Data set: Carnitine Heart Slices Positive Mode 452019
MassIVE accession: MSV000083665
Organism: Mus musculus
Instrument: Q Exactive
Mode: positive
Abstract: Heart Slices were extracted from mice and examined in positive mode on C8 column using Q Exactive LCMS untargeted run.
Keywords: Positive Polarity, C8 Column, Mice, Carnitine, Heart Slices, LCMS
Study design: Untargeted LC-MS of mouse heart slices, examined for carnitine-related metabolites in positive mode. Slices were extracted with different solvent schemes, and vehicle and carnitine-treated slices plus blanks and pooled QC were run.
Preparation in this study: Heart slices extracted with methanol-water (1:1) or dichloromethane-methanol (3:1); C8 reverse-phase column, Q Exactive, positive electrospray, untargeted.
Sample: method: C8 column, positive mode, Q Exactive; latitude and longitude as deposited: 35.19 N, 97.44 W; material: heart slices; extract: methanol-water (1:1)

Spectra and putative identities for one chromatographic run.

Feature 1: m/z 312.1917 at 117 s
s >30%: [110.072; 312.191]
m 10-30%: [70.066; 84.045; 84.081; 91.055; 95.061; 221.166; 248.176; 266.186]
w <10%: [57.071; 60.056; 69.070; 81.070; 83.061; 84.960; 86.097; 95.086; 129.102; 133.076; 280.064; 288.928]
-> Likely formula C15H25N3O4 ([M+H]+, ion C15H26N3O4+).
Ranked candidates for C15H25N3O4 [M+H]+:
O=C(CCCCCCCCO)NC(Cc1cnc[nH]1)C(=O)O (in silico) (0.07)
CCCCCCCC(O)C(=O)NC(Cc1cnc[nH]1)C(=O)O (in silico) (0.06)
other (0.87)
Fragment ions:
57.071 = C4H9+
69.070 = C5H9+
70.066 = C4H8N+
81.070 = C6H9+
83.061 = C4H7N2+
84.045 = C4H6NO+
84.081 = C5H10N+
86.097 = C5H12N+
91.055 = C7H7+
95.061 = C5H7N2+
95.086 = C7H11+
110.072 = C5H8N3+
129.102 = C6H13N2O+
133.076 = C8H9N2+
221.166 = C13H21N2O+
248.176 = C14H22N3O+
266.186 = C14H24N3O2+
312.191 = C15H26N3O4+ precursor

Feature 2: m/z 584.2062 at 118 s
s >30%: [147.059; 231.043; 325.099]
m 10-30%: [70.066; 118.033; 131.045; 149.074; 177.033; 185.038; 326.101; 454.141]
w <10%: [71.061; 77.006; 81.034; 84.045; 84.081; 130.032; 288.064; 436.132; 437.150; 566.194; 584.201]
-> Likely formula C21H37N5O10S2 ([M+H]+, ion C21H38N5O10S2+).
Ranked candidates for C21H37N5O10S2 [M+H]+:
CC(C)(CO)C(O)C(=O)NCCC(=O)NCCSSCC(NC(=O)CCC(N)C(=O)O)C(=O)NCC(=O)O (in silico) (0.23)
other (0.77)
Fragment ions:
70.066 = C4H8N+
71.061 = C3H7N2+
77.006 = C2H5OS+
81.034 = C5H5O+
84.045 = C4H6NO+
84.081 = C5H10N+
118.033 = C4H8NOS+
130.032 = C5H8NOS+
131.045 = C4H7N2O3+
147.059 = C5H11N2OS+
149.074 = C5H13N2OS+
185.038 = C7H9N2O2S+
231.043 = C8H11N2O4S+
454.141 = C18H24N5O7S+
566.194 = C21H36N5O9S2+
584.201 = C21H38N5O10S2+ precursor

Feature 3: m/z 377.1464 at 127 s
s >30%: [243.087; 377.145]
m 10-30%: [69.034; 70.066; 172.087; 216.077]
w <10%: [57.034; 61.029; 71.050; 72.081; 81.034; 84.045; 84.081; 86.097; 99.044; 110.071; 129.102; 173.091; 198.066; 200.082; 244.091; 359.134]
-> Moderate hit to Riboflavin, Cc1cc2nc3c(=O)[nH]c(=O)nc-3n(CC(O)C(O)C(O)CO)c2cc1C; C17H20N4O6 as [M+H]+. The formula is firmer than the structure.
Fragment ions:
57.034 = C3H5O+
61.029 = C2H5O2+
69.034 = C4H5O+
71.050 = C4H7O+
81.034 = C5H5O+
99.044 = C5H7O2+
172.087 = C10H10N3+
198.066 = C11H8N3O+
200.082 = C11H10N3O+
216.077 = C11H10N3O2+
359.134 = C17H19N4O5+
377.145 = C17H21N4O6+ precursor

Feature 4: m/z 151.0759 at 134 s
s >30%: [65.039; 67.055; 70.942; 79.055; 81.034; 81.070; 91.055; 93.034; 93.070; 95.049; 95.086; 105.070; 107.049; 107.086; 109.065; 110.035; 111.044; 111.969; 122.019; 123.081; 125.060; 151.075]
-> Ion formula C9H11O2+; adduct and structure open.
Fragment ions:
65.039 = C5H5+
67.055 = C5H7+
79.055 = C6H7+
81.034 = C5H5O+
81.070 = C6H9+
91.055 = C7H7+
93.034 = C6H5O+
93.070 = C7H9+
95.049 = C6H7O+
95.086 = C7H11+
105.070 = C8H9+
107.049 = C7H7O+
107.086 = C8H11+
109.065 = C7H9O+
111.044 = C6H7O2+
123.081 = C8H11O+
125.060 = C7H9O2+
151.075 = C9H11O2+ precursor

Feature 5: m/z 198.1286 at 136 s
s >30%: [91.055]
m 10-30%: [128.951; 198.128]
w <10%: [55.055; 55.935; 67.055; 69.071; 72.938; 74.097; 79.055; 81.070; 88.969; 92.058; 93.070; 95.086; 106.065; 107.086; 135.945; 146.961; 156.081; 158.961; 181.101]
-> Ion formula C14H16N+; adduct and structure open.
Fragment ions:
91.055 = C7H7+
181.101 = C14H13+
198.128 = C14H16N+ precursor

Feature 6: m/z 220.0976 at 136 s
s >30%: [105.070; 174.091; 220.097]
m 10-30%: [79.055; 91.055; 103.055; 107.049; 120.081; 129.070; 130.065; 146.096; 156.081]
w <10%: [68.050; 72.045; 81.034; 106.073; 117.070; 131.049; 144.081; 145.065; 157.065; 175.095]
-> Ion formula C12H14NO3+; adduct and structure open.
Fragment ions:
68.050 = C4H6N+
72.045 = C3H6NO+
79.055 = C6H7+
91.055 = C7H7+
103.055 = C8H7+
105.070 = C8H9+
107.049 = C7H7O+
117.070 = C9H9+
120.081 = C8H10N+
129.070 = C10H9+
130.065 = C9H8N+
131.049 = C9H7O+
144.081 = C10H10N+
146.096 = C10H12N+
156.081 = C11H10N+
174.091 = C11H12NO+
220.097 = C12H14NO3+ precursor

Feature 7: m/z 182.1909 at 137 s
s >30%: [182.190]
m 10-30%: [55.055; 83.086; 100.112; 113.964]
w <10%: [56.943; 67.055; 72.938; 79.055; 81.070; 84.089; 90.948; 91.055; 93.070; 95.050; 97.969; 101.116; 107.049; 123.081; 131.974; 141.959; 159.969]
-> Ion formula C12H24N+; adduct and structure open. Likely class: Organonitrogen compounds.
Fragment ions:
55.055 = C4H7+
67.055 = C5H7+
79.055 = C6H7+
81.070 = C6H9+
83.086 = C6H11+
93.070 = C7H9+
100.112 = C6H14N+
182.190 = C12H24N+ precursor

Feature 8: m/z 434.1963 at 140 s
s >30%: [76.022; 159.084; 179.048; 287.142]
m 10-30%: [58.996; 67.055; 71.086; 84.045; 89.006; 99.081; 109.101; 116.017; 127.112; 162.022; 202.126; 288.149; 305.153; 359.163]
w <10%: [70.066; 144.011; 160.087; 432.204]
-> Likely formula C18H31N3O7S ([M+H]+, ion C18H32N3O7S+).
Ranked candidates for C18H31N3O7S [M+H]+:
CCCCCC(=O)CCSCC(NC(=O)CCC(N)C(=O)O)C(=O)NCC(=O)O (in silico) (0.21)
other (0.79)
Fragment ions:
58.996 = C2H3S+
67.055 = C5H7+
70.066 = C4H8N+
71.086 = C5H11+
76.022 = C2H6NS+
84.045 = C4H6NO+
89.006 = C3H5OS+
99.081 = C6H11O+
109.101 = C8H13+
116.017 = C4H6NOS+
127.112 = C8H15O+
144.011 = C5H6NO2S+
159.084 = C8H15OS+
202.126 = C10H20NOS+
287.142 = C13H23N2O3S+
288.149 = C16H20N2O3+•
305.153 = C13H25N2O4S+
359.163 = C16H27N2O5S+

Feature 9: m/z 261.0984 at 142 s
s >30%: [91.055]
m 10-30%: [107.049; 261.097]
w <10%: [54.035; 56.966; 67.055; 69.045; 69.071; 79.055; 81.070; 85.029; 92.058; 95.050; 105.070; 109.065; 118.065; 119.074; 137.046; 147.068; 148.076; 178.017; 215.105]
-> [M+H]+ of C12H12N4O3. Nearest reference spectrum Benznidazole, c1([N+](=O)[O-])nccn1CC(=O)NCc1ccccc1; the fit is partial, so an isomer is as likely.
Fragment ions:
54.035 = C3H4N+
69.045 = C3H5N2+
79.055 = C6H7+
91.055 = C7H7+
95.050 = C6H7O+
107.049 = C7H7O+
118.065 = C8H8N+
147.068 = C7H7N4+
148.076 = C9H10NO+
261.097 = C12H13N4O3+ precursor

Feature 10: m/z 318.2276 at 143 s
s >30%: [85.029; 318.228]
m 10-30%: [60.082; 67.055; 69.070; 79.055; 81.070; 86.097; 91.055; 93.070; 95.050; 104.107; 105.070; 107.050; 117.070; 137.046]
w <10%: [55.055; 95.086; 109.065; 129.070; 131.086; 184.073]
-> Lipid: CAR 9:0;O (C16H31NO5, [M+H]+).
Fragment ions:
55.055 = C4H7+
60.082 = C3H10N+
67.055 = C5H7+
69.070 = C5H9+
79.055 = C6H7+
81.070 = C6H9+
85.029 = C4H5O2+
86.097 = C5H12N+
91.055 = C7H7+
93.070 = C7H9+
95.050 = C6H7O+
95.086 = C7H11+
104.107 = C5H14NO+
105.070 = C8H9+
107.050 = C7H7O+
109.065 = C7H9O+
117.070 = C9H9+
129.070 = C10H9+
131.086 = C10H11+
137.046 = C4H9O5+
318.228 = C16H32NO5+ precursor

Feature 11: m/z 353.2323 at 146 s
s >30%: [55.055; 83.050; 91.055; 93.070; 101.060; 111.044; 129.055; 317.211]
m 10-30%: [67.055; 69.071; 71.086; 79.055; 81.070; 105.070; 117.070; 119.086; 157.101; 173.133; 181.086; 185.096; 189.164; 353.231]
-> Ion formula C20H33O5+; adduct and structure open.
Fragment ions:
55.055 = C4H7+
67.055 = C5H7+
69.071 = C5H9+
71.086 = C5H11+
79.055 = C6H7+
81.070 = C6H9+
83.050 = C5H7O+
91.055 = C7H7+
93.070 = C7H9+
101.060 = C5H9O2+
105.070 = C8H9+
111.044 = C6H7O2+
117.070 = C9H9+
119.086 = C9H11+
129.055 = C6H9O3+
157.101 = C12H13+
173.133 = C13H17+
181.086 = C10H13O3+
185.096 = C13H13O+
189.164 = C14H21+
317.211 = C20H29O3+
353.231 = C20H33O5+ precursor

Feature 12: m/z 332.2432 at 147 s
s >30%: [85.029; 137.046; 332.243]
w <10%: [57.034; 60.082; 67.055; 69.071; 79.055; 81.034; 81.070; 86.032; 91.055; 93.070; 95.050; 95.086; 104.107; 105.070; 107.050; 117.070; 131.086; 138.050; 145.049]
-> Level 3: CAR 10:0;O | C17H33NO5 | [M+H]+.
Fragment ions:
60.082 = C3H10N+
67.055 = C5H7+
69.071 = C5H9+
79.055 = C6H7+
81.070 = C6H9+
85.029 = C4H5O2+
91.055 = C7H7+
93.070 = C7H9+
105.070 = C8H9+
107.050 = C7H7O+
137.046 = C4H9O5+
332.243 = C17H34NO5+ precursor

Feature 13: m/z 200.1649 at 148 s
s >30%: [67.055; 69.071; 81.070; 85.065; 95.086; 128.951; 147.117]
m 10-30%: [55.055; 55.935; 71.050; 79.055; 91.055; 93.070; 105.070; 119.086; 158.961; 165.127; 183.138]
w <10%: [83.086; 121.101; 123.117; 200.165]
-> Ion formula C11H22NO2+; adduct and structure open.
Fragment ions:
55.055 = C4H7+
67.055 = C5H7+
69.071 = C5H9+
71.050 = C4H7O+
79.055 = C6H7+
81.070 = C6H9+
83.086 = C6H11+
85.065 = C5H9O+
91.055 = C7H7+
93.070 = C7H9+
95.086 = C7H11+
105.070 = C8H9+
119.086 = C9H11+
121.101 = C9H13+
123.117 = C9H15+
147.117 = C11H15+
165.127 = C11H17O+
183.138 = C11H19O2+
200.165 = C11H22NO2+ precursor

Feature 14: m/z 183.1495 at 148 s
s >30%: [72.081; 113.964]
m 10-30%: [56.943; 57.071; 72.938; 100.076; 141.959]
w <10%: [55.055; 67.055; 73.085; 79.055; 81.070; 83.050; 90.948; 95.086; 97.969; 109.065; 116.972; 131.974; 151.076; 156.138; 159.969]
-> Likely formula C10H18N2O ([M+H]+, ion C10H19N2O+).
Fragment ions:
55.055 = C4H7+
57.071 = C4H9+
67.055 = C5H7+
72.081 = C4H10N+
81.070 = C6H9+
95.086 = C7H11+
100.076 = C5H10NO+
109.065 = C7H9O+
156.138 = C9H18NO+

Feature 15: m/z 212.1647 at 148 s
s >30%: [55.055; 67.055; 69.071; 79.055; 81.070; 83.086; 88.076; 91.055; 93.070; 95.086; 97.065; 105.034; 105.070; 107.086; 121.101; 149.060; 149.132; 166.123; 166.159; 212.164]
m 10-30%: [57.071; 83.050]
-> Ion formula C12H22NO2+; adduct and structure open.
Fragment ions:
55.055 = C4H7+
57.071 = C4H9+
67.055 = C5H7+
69.071 = C5H9+
79.055 = C6H7+
81.070 = C6H9+
83.050 = C5H7O+
83.086 = C6H11+
88.076 = C4H10NO+
91.055 = C7H7+
93.070 = C7H9+
95.086 = C7H11+
97.065 = C6H9O+
105.034 = C7H5O+
105.070 = C8H9+
107.086 = C8H11+
121.101 = C9H13+
149.132 = C11H17+
166.123 = C10H16NO+
166.159 = C11H20N+
212.164 = C12H22NO2+ precursor

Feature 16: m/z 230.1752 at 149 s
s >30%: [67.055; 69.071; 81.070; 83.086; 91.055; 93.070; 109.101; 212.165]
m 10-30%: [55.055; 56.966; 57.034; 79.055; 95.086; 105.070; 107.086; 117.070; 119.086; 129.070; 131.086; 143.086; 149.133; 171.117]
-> Ion formula C12H24NO3+; adduct and structure open.
Fragment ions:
55.055 = C4H7+
57.034 = C3H5O+
67.055 = C5H7+
69.071 = C5H9+
79.055 = C6H7+
81.070 = C6H9+
83.086 = C6H11+
91.055 = C7H7+
93.070 = C7H9+
95.086 = C7H11+
105.070 = C8H9+
107.086 = C8H11+
109.101 = C8H13+
117.070 = C9H9+
119.086 = C9H11+
131.086 = C10H11+
149.133 = C11H17+
212.165 = C12H22NO2+

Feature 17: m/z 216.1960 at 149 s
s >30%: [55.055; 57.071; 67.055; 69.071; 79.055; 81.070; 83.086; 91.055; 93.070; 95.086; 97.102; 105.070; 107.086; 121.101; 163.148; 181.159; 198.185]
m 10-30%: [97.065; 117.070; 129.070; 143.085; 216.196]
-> Ion formula C12H26NO2+; adduct and structure open.
Fragment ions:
55.055 = C4H7+
57.071 = C4H9+
67.055 = C5H7+
69.071 = C5H9+
79.055 = C6H7+
81.070 = C6H9+
83.086 = C6H11+
91.055 = C7H7+
93.070 = C7H9+
95.086 = C7H11+
97.065 = C6H9O+
97.102 = C7H13+
105.070 = C8H9+
107.086 = C8H11+
121.101 = C9H13+
163.148 = C12H19+
181.159 = C12H21O+
198.185 = C12H24NO+
216.196 = C12H26NO2+ precursor

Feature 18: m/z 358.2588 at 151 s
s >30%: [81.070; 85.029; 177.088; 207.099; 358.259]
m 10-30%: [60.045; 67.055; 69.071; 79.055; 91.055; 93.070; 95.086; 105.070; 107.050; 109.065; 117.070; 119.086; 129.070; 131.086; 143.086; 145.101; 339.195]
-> [M+H]+ of CAR 12:1;O, C19H35NO5 (rule-based lipid annotation).
Fragment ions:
60.045 = C2H6NO+
67.055 = C5H7+
69.071 = C5H9+
79.055 = C6H7+
81.070 = C6H9+
85.029 = C4H5O2+
91.055 = C7H7+
93.070 = C7H9+
95.086 = C7H11+
105.070 = C8H9+
107.050 = C7H7O+
109.065 = C7H9O+
117.070 = C9H9+
119.086 = C9H11+
129.070 = C10H9+
131.086 = C10H11+
143.086 = C11H11+
145.101 = C11H13+
358.259 = C19H36NO5+ precursor

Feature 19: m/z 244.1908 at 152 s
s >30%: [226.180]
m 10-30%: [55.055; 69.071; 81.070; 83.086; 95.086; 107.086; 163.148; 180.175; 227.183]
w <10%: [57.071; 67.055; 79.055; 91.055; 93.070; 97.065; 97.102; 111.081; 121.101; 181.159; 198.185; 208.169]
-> Likely formula C13H25NO3 ([M+H]+, ion C13H26NO3+).
Ranked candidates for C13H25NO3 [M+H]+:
13-amino-13-oxotridecanoic acid, NC(=O)CCCCCCCCCCCC(=O)O (in silico) (0.21)
other (0.79)
Fragment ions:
55.055 = C4H7+
57.071 = C4H9+
67.055 = C5H7+
69.071 = C5H9+
79.055 = C6H7+
81.070 = C6H9+
83.086 = C6H11+
93.070 = C7H9+
95.086 = C7H11+
97.065 = C6H9O+
97.102 = C7H13+
107.086 = C8H11+
111.081 = C7H11O+
121.101 = C9H13+
163.148 = C12H19+
180.175 = C12H22N+
181.159 = C12H21O+
198.185 = C12H24NO+
208.169 = C13H22NO+
226.180 = C13H24NO2+

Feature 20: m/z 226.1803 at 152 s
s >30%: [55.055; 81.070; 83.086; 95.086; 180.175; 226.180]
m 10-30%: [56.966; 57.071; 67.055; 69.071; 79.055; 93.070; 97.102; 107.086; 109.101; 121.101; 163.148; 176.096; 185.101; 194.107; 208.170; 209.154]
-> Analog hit: FA 13:1;O2 | [M+H-H2O]+ | delta -0.9840 | +HN -O. That gives C13H24NO2+. Treat the relationship as a lead only. Co-elutes with 19, which gives this ion as a fragment: possibly formed in the source.
Fragment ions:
55.055 = C4H7+
57.071 = C4H9+
67.055 = C5H7+
69.071 = C5H9+
79.055 = C6H7+
81.070 = C6H9+
83.086 = C6H11+
93.070 = C7H9+
95.086 = C7H11+
97.102 = C7H13+
107.086 = C8H11+
109.101 = C8H13+
121.101 = C9H13+
163.148 = C12H19+
180.175 = C12H22N+
226.180 = C13H24NO2+ precursor
